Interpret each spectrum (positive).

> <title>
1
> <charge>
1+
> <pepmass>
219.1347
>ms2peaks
{86.0970, 737} = C5H12N+ loss of C4H7NO4
{90.0555, 109} = C3H8NO2+ loss of C6H11NO2
{95.0608, 100} = C5H7N2+ loss of C4H12O4
{132.1019, 999} = C6H14NO2+ loss of C3H5NO2
{152.9887, 252}
{158.0599, 152}
{173.1284, 716} = C8H17N2O2+ loss of CH2O2
{175.0865, 434}
{176.1181, 156}
{219.1337, 240} = C9H19N2O4+ precursor
Interpretation: Likely formula C9H18N2O4 ([M+H]+, ion C9H19N2O4+). Likely class: Carboxylic acids and derivatives. It comes off at 31 s.

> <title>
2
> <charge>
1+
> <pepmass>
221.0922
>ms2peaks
{90.0555, 81} = C3H8NO2+ loss of C8H5NO
{94.0666, 56}
{95.0608, 111} = C5H7N2+ loss of C6H6O3
{120.0810, 999} = C8H10N+ loss of C3H3NO3
{130.0652, 91} = C9H8N+ loss of C2H5NO3
{158.0599, 183} = C10H8NO+ loss of CH5NO2
{175.0866, 514} = C10H11N2O+ loss of CH2O2
{176.0923, 73}
{176.1187, 131}
{221.0932, 150} = C11H13N2O3+ precursor
Interpretation: Likely formula C11H12N2O3 ([M+H]+, ion C11H13N2O3+). It comes off at 39 s.
Possible structures for C11H12N2O3 [M+H]+ (probability): Oxindolylalanine, NC(CC1C(=O)Nc2ccccc21)C(=O)O (0.33) | O=C(O)C1CC2c3ccccc3NOC2N1 (0.03) | none of these (0.64)

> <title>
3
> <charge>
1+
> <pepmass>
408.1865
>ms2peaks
{146.0600, 101}
{167.0702, 999} = C9H11O3+
{168.0760, 130}
{181.0867, 33}
{188.0704, 506} = C11H10NO2+
{189.0767, 52}
{193.0881, 62}
{205.0970, 185}
{211.0963, 172} = C11H15O4+ loss of C6H15NO6
{229.1069, 107} = C11H17O5+ loss of C6H13NO5
Interpretation: Composition C17H30NO10+; not identified further. It comes off at 55 s.

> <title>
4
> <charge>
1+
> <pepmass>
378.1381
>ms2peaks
{85.0289, 129} = C4H5O2+
{95.0506, 75}
{123.0441, 180} = C7H7O2+
{140.0467, 465} = C7H8O3+•
{155.0723, 683} = C11H9N+•
{181.0521, 102} = C12H7NO+•
{181.0860, 255} = C10H13O3+ loss of C5H11NO7
{199.0601, 999} = C9H11O5+ loss of C6H13NO5
{199.0997, 110} = C13H13NO+•
{200.0661, 124}
Interpretation: Composition C15H24NO10+; not identified further. Likely class: Tannins. It comes off at 62 s.

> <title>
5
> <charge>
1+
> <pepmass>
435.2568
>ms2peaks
{95.0163, 40}
{107.0494, 67} = C7H7O+
{147.0472, 46}
{167.0702, 144} = C9H11O3+
{181.0495, 270} = C9H9O4+
{182.0530, 25}
{233.0807, 106}
{267.0542, 28}
{417.1621, 39}
{435.2567, 999} = C19H40NaO9+ precursor
Interpretation: Likely formula C19H40O9 ([M+Na]+, ion C19H40NaO9+). Likely class: Organooxygen compounds. Another ion of the same compound would help confirm this. It comes off at 177 s.

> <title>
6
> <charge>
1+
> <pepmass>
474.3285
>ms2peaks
{87.0445, 46} = C4H7O2+
{87.0810, 184} = C5H11O+
{89.0602, 999} = C4H9O2+
{90.0635, 48}
{117.0912, 56}
{131.1067, 315} = C7H15O2+
{133.0860, 487} = C6H13O3+
{175.1328, 129} = C9H19O3+
{177.1120, 149} = C8H17O4+
{457.3000, 106} = C21H45O10+ loss of NH3
Interpretation: Level 3: related to the [M+NH4]+ ion of undecaethylene glycol, OCCOCCOCCOCCOCCOCCOCCOCCOCCOCCOCCO, with -CH2O2 (-46.0055 Da). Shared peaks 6, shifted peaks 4. Formula C21H44O10, [M+NH4]+. The formula is firmer than the structure. It comes off at 180 s.

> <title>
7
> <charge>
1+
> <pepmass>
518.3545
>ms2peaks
{87.0445, 59} = C4H7O2+
{87.0809, 184} = C5H11O+
{89.0602, 999} = C4H9O2+
{117.0912, 61} = C6H13O2+
{131.1067, 292} = C7H15O2+
{133.0859, 470} = C6H13O3+
{147.0471, 50}
{175.1329, 118} = C9H19O3+
{177.1120, 149} = C8H17O4+
{501.3270, 72} = C23H49O11+ loss of NH3
Interpretation: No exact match. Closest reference: dodecaethylene glycol, OCCOCCOCCOCCOCCOCCOCCOCCOCCOCCOCCOCCO ([M+NH4]+ 564.3590), shifted by -46.0055 (-CH2O2). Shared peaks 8, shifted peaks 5. That gives C23H48O11 ([M+NH4]+). The formula is firmer than the structure. It comes off at 184 s.

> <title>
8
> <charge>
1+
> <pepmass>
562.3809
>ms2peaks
{87.0446, 75} = C4H7O2+
{87.0810, 174} = C5H11O+
{89.0602, 999} = C4H9O2+
{117.0912, 70} = C6H13O2+
{131.1067, 291} = C7H15O2+
{133.0860, 450} = C6H13O3+
{147.0472, 68}
{175.1328, 126} = C9H19O3+
{177.1121, 146} = C8H17O4+
{545.3536, 52} = C25H53O12+ loss of NH3
Interpretation: Likely formula C25H52O12 ([M+NH4]+, ion C25H56NO12+). Likely class: Organooxygen compounds. It comes off at 187 s.
Possible structures for C25H52O12 [M+NH4]+ (probability): CCCOCCOCCOCCOCCOCCOCCOCCOCCOCCOCCOCCO (0.43) | CC(C)OCCOCCOCCOCCOCCOCCOCCOCCOCCOCCOCCO (0.24) | none of these (0.33)

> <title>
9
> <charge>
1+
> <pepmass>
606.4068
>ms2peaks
{87.0446, 104} = C4H7O2+
{87.0810, 180} = C5H11O+
{89.0602, 999} = C4H9O2+
{117.0912, 76} = C6H13O2+
{131.1067, 287} = C7H15O2+
{133.0860, 462} = C6H13O3+
{147.0470, 54}
{175.1327, 117} = C9H19O3+
{177.1120, 147} = C8H17O4+
{589.3795, 48} = C27H57O13+ loss of NH3
Interpretation: Likely formula C27H56O13 ([M+NH4]+, ion C27H60NO13+). Likely class: Organooxygen compounds. It comes off at 191 s.
Possible structures for C27H56O13 [M+NH4]+ (probability): CCCOCCOCCOCCOCCOCCOCCOCCOCCOCCOCCOCCOCCO (0.28) | CC(C)OCCOCCOCCOCCOCCOCCOCCOCCOCCOCCOCCOCCO (0.24) | none of these (0.48)

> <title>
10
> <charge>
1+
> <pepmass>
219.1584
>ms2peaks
{105.0703, 96} = C8H9+ loss of C3H14O4
{109.1015, 286} = C8H13+ loss of C3H10O4
{119.0858, 76} = C9H11+ loss of C2H12O4
{127.1119, 999} = C8H15O+ loss of C3H8O3
{128.1154, 101}
{131.0858, 75} = C10H11+ loss of CH12O4
{145.1222, 163} = C8H17O2+ loss of C3H6O2
{161.0960, 81}
{201.1516, 524}
{202.1521, 82}
Interpretation: Composition C11H23O4+; not identified further. Another ion of the same compound would help confirm this. It comes off at 237 s.

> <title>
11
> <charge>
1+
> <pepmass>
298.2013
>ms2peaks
{101.0601, 801} = C5H9O2+ loss of C11H19NO2
{109.1015, 264} = C8H13+ loss of C8H15NO4
{111.0444, 999} = C6H7O2+ loss of C10H21NO2
{129.0547, 537} = C6H9O3+ loss of C10H19NO
{135.1169, 426} = C10H15+ loss of C6H13NO4
{147.0671, 270}
{153.1273, 409} = C10H17O+ loss of C6H11NO3
{182.1174, 263} = C10H16NO2+ loss of C6H12O2
{238.1798, 254} = C14H24NO2+ loss of C2H4O2
{256.1903, 653} = C14H26NO3+ loss of C2H2O
Interpretation: Tentative composition C16H28NO4+. It comes off at 255 s.

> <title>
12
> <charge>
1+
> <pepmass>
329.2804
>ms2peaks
{81.0704, 43} = C6H9+
{84.0813, 999} = C5H10N+
{85.0846, 57}
{95.0859, 54} = C7H11+
{130.0864, 143} = C6H12NO2+ loss of C12H25NO
{147.1128, 79} = C6H15N2O2+ loss of C12H22O
{240.2320, 699} = C15H30NO+ loss of C3H7NO2
{241.2355, 139}
{266.2476, 166} = C17H32NO+ loss of CH5NO2
{329.2794, 372} = C18H37N2O3+ precursor
Interpretation: Likely formula C18H36N2O3 ([M+H]+, ion C18H37N2O3+). Likely class: Carboxylic acids and derivatives. It comes off at 257 s.
Possible structures for C18H36N2O3 [M+H]+ (probability): Lauroyl Lysine, CCCCCCCCCCCC(=O)NCCCCC(N)C(=O)O (0.26) | Lys-C12:0, CCCCCCCCCCCC(=O)NC(CCCCN)C(=O)O (0.08) | none of these (0.66)

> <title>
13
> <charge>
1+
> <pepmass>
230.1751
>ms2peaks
{76.0399, 999} = C2H6NO2+ loss of C10H18O
{77.0432, 28}
{81.0705, 177} = C6H9+ loss of C6H15NO3
{85.1017, 192} = C6H13+ loss of C6H11NO3
{95.0860, 211} = C7H11+ loss of C5H13NO3
{121.1013, 28}
{137.1325, 48} = C10H17+ loss of C2H7NO3
{139.1116, 29}
{155.1430, 231} = C10H19O+ loss of C2H5NO2
{156.1464, 33}
Interpretation: C12H23NO3, [M+H]+: Gly-C10:0 or an isomer (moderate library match). CCCCCCCCCC(=O)NCC(=O)O. (Organic acids and derivatives / Carboxylic acids and derivatives). It comes off at 264 s.

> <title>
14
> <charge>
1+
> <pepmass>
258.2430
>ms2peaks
{81.0712, 28}
{86.0605, 32} = C4H8NO+ loss of C11H24O
{90.0554, 96} = C3H8NO2+ loss of C12H24
{95.0861, 37} = C7H11+ loss of C8H21NO2
{107.0871, 19}
{123.1185, 25}
{201.1670, 19}
{212.2371, 153} = C14H30N+ loss of CH2O2
{213.2444, 27}
{258.2426, 999} = C15H32NO2+ precursor
Interpretation: Likely formula C15H31NO2 ([M+H]+, ion C15H32NO2+). It comes off at 269 s.

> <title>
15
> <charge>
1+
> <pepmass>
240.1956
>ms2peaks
{81.0704, 490} = C6H9+ loss of C8H17NO2
{85.1017, 295} = C6H13+ loss of C8H13NO2
{93.0703, 244} = C7H9+ loss of C7H17NO2
{95.0859, 733} = C7H11+ loss of C7H15NO2
{99.0809, 222} = C6H11O+ loss of C8H15NO
{107.0859, 219} = C8H11+ loss of C6H15NO2
{109.1014, 514} = C8H13+ loss of C6H13NO2
{123.1185, 214}
{149.1324, 224} = C11H17+ loss of C3H9NO2
{183.1742, 999} = C12H23O+ loss of C2H3NO
Interpretation: Composition C14H26NO2+; not identified further. It comes off at 288 s.

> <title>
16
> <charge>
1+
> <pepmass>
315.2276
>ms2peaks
{76.0399, 262} = C2H6NO2+
{95.0859, 212} = C7H11+
{109.1014, 210} = C8H13+
{133.0607, 463} = C4H9N2O3+ loss of C12H22O
{183.1742, 862} = C12H23O+ loss of C4H8N2O3
{184.1775, 137}
{212.2007, 669} = C13H26NO+ loss of C3H5NO3
{240.1955, 999} = C14H26NO2+ loss of C2H5NO2
{241.1988, 188}
{254.2474, 300}
Interpretation: Likely formula C16H30N2O4 ([M+H]+, ion C16H31N2O4+). Likely class: Carboxylic acids and derivatives. It comes off at 288 s.
Possible structures for C16H30N2O4 [M+H]+ (probability): 2-[[2-(dodecanoylamino)acetyl]amino]acetic acid, CCCCCCCCCCCC(=O)NCC(=O)NCC(=O)O (0.44) | none of these (0.56)

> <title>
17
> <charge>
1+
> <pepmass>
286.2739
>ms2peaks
{85.1017, 26} = C6H13+
{88.0762, 80} = C4H10NO+ loss of C13H26O
{95.0861, 24} = C7H11+ loss of C10H25NO2
{104.0710, 227} = C4H10NO2+ loss of C13H26
{106.0502, 69}
{106.0866, 155} = C4H12NO2+ loss of C13H24
{227.2040, 40}
{240.2319, 24} = C15H30NO+ loss of C2H6O
{241.2355, 18}
{286.2737, 999} = C17H36NO2+ precursor
Interpretation: Composition C17H36NO2+; not identified further. It comes off at 291 s.

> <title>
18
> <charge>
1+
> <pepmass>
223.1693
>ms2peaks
{81.0705, 345} = C6H9+ loss of C8H14O2
{93.0703, 271} = C7H9+ loss of C7H14O2
{95.0860, 710} = C7H11+ loss of C7H12O2
{107.0859, 593} = C8H11+ loss of C6H12O2
{109.1015, 282} = C8H13+ loss of C6H10O2
{145.1012, 372} = C11H13+ loss of C3H10O2
{187.1481, 999} = C14H19+ loss of 2 H2O
{188.1514, 230}
{205.1586, 548} = C14H21O+ loss of H2O
{223.1690, 627} = C14H23O2+ precursor
Interpretation: Likely formula C14H22O2 ([M+H]+, ion C14H23O2+). It comes off at 301 s.

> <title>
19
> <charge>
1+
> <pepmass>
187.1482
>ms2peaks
{81.0705, 199} = C6H9+ loss of C8H10
{88.0220, 111}
{91.0547, 90} = C7H7+ loss of C7H12
{95.0861, 110} = C7H11+ loss of C7H8
{105.0702, 120} = C8H9+ loss of C6H10
{131.0857, 366} = C10H11+ loss of C4H8
{145.1012, 417} = C11H13+ loss of C3H6
{147.1169, 109} = C11H15+ loss of C3H4
{159.1168, 123} = C12H15+ loss of C2H4
{187.1481, 999} = C14H19+ precursor
Interpretation: Composition C14H19+; not identified further. It comes off at 301 s.

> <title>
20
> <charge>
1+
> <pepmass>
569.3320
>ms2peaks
{83.0861, 233} = C6H11+
{97.1016, 708} = C7H13+
{107.0859, 329} = C8H11+
{109.1015, 403} = C8H13+
{125.0962, 999} = C8H13O+
{153.0909, 243} = C9H13O2+
{189.1119, 815} = C9H17O4+
{227.1275, 627} = C12H19O4+
{381.2267, 268} = C21H33O6+ loss of C9H16O4
{569.3318, 322} = C30H49O10+ precursor
Interpretation: Formula only (level 4): ion C30H49O10+; adduct uncertain. It comes off at 304 s.

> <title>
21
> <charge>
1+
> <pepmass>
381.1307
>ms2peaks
{81.0705, 84} = C6H9+
{89.0602, 98} = C4H9O2+
{93.0703, 64} = C7H9+
{95.0860, 94} = C7H11+
{107.0859, 60} = C8H11+
{109.1016, 125} = C8H13+
{119.0859, 56} = C9H11+
{121.1014, 60} = C9H13+
{125.0964, 81} = C8H13O+
{381.1307, 999} = C20H22NaO6+ precursor
Interpretation: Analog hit: Gibberellin A4&A7 | C=C1CC23CC1CCC2C12C=CC(O)C(C)(C(=O)O1)C2C3C(=O)O | [M+Na]+ | delta +27.9949 | +CO. (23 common, 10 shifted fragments) Ion C20H22NaO6+, neutral C20H22O6. The formula is firmer than the structure. It comes off at 305 s.

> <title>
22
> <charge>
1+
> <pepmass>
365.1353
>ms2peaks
{81.0713, 41}
{85.1018, 46} = C6H13+
{89.0603, 159}
{95.0861, 48} = C7H11+
{107.0861, 28} = C8H11+
{109.1016, 34} = C8H13+
{121.1013, 28} = C9H13+
{133.0861, 76}
{243.0987, 32} = C13H16NaO3+ loss of C7H6O2
{365.1358, 999} = C20H22NaO5+ precursor
Interpretation: Likely formula C20H22O5 ([M+Na]+, ion C20H22NaO5+). It comes off at 329 s.

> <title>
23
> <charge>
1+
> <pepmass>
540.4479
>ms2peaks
{89.0602, 180}
{109.1015, 70} = C8H13+
{143.1067, 133} = C8H15O2+
{145.1223, 999} = C8H17O2+
{146.1257, 91}
{163.1328, 298} = C8H19O3+
{217.1797, 204} = C12H25O3+
{235.1901, 150} = C12H27O4+
{289.2371, 97} = C16H33O4+
{307.2475, 82} = C16H35O5+
Interpretation: Likely formula C28H58O8 ([M+NH4]+, ion C28H62NO8+). Likely class: Organooxygen compounds. It comes off at 334 s.
Possible structures for C28H58O8 [M+NH4]+ (probability): Poly THF n7, OCCCCOCCCCOCCCCOCCCCOCCCCOCCCCOCCCCO (0.23) | none of these (0.77)

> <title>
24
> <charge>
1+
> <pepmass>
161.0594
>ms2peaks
{103.0546, 44} = C8H7+ loss of C2H2O2
{105.0338, 152} = C7H5O+ loss of C3H4O
{105.0702, 50} = C8H9+ loss of C2O2
{118.0414, 82}
{120.0559, 68}
{121.0639, 66}
{122.0715, 48}
{133.0648, 853} = C9H9O+ loss of CO
{134.0683, 102}
{161.0597, 999} = C10H9O2+ precursor
Interpretation: Composition C10H9O2+; not identified further. May be an in-source fragment. It comes off at 342 s.

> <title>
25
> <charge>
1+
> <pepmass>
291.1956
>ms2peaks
{133.0647, 71} = C9H9O+ (piece *C=Cc1ccc(OC)cc1)
{161.0596, 999} = C10H9O2+ (piece *C(=O)C=Cc1ccc(OC)cc1)
{162.0629, 127}
{179.0701, 255} = C10H11O3+ (piece *OC(=O)C=Cc1ccc(OC)cc1)
{180.0735, 37}
Interpretation: [M+H]+ of Octinoxate (C18H26O3); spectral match. CCCCC(CC)COC(=O)C=Cc1ccc(OC)cc1. Belongs to Cinnamic acids and derivatives. It comes off at 343 s.

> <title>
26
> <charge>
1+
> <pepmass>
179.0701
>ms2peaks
{95.0609, 29}
{110.0716, 19}
{116.9722, 17}
{133.0648, 214} = C9H9O+ loss of CH2O2
{134.0681, 24}
{136.0869, 20}
{137.0821, 133}
{139.0976, 17}
{161.0596, 999} = C10H9O2+ loss of H2O
{162.0630, 133}
Interpretation: Composition C10H11O3+; not identified further. May be an in-source fragment. It comes off at 343 s.

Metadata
Listed for the study as a whole: Homo sapiens, environmental samples
Instrument: Orbitrap (Q-Exactive)
Study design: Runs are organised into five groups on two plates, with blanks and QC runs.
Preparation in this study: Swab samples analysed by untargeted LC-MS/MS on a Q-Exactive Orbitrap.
Sample: material: swab
MassIVE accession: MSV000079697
